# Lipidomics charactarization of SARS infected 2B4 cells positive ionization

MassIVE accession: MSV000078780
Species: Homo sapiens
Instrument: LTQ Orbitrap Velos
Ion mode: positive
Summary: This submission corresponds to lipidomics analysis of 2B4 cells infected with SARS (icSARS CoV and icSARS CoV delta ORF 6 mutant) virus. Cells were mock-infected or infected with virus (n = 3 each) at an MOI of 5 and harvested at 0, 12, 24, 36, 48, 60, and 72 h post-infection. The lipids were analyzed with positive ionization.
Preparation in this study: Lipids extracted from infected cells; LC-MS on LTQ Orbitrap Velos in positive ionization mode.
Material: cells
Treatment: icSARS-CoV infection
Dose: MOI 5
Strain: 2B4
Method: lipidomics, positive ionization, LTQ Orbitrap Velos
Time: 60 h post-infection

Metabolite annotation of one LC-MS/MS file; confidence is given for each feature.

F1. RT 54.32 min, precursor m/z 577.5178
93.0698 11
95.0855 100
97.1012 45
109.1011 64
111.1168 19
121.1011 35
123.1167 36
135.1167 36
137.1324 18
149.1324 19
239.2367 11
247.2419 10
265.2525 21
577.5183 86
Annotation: The ion is C37H69O4+. Likely class: Glycerolipids. (p = 1.00)

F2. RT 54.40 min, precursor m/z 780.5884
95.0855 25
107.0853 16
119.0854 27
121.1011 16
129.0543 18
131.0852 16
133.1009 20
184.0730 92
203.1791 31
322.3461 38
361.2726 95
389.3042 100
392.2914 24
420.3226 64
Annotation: Fragment formulas: 389.3042 C25H41O3+, 361.2726 C23H37O3+, 184.0730 C5H15NO4P+. The ion is C45H83NO7P+. Likely class: Glycerophospholipids. (p = 1.00)

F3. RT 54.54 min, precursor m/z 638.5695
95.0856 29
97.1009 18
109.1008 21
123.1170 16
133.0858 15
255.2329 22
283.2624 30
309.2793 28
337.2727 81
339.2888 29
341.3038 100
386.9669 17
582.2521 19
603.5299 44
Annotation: Fragment formulas: 341.3038 C21H41O3+, 337.2727 C21H37O3+, 283.2624 C18H35O2+. Level 3: DG 36:2 | C39H72O5 | [M+NH4]+. Only the total of carbons and double bonds is known.

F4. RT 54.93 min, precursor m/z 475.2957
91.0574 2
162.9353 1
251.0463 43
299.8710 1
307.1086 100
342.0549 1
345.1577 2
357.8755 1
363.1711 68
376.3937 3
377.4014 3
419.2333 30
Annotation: Fragment formulas: 419.2333 C24H36O4P+, 363.1711 C20H28O4P+, 307.1086 C16H20O4P+, 251.0463 C12H12O4P+. C28H44O4P+; most likely C28H43O4P as [M+H]+. No structure assigned. Likely class: Organic phosphoric acids and derivatives. (p = 0.99).
Candidates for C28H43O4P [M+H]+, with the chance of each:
  bis(2,4-ditert-butylphenyl) hydrogen phosphate, CC(C)(C)c1ccc(OP(=O)(O)Oc2ccc(C(C)(C)C)cc2C(C)(C)C)c(C(C)(C)C)c1: 36%
  none of these: 64%

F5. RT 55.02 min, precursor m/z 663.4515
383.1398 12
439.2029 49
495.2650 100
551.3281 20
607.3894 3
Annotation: [M+H]+ of Tris(2,4-di-tert-butylphenyl)phosphate (C42H63O4P); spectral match. CC(C)(C)c1ccc(OP(=O)(Oc2ccc(C(C)(C)C)cc2C(C)(C)C)Oc2ccc(C(C)(C)C)cc2C(C)(C)C)c(C(C)(C)C)c1. Belongs to Organic acids and derivatives > Organic phosphoric acids and derivatives.

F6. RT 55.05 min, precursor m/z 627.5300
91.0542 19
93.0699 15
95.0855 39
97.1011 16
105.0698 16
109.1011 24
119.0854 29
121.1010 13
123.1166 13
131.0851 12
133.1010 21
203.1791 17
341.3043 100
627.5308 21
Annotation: Assigned ions: 341.3043 C21H41O3+, 119.0854 C9H11+, 95.0855 C7H11+. C41H71O4+; most likely C41H72O5 as [M+H-H2O]+. No structure assigned. Likely class: Glycerolipids. (p = 0.95)

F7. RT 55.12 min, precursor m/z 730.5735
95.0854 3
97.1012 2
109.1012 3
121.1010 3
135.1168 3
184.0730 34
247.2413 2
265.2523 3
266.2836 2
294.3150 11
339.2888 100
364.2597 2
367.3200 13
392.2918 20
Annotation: Peaks explained: 339.2888 C21H39O3+, 184.0730 C5H15NO4P+. The ion is C41H81NO7P+. Likely class: Glycerophospholipids. (p = 0.99)

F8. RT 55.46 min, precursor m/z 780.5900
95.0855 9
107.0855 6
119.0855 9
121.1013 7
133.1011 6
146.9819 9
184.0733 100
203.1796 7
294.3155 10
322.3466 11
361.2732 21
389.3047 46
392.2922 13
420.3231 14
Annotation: Fragment formulas: 389.3047 C25H41O3+, 184.0733 C5H15NO4P+. The ion is C45H83NO7P+. Likely class: Glycerophospholipids. (p = 1.00)
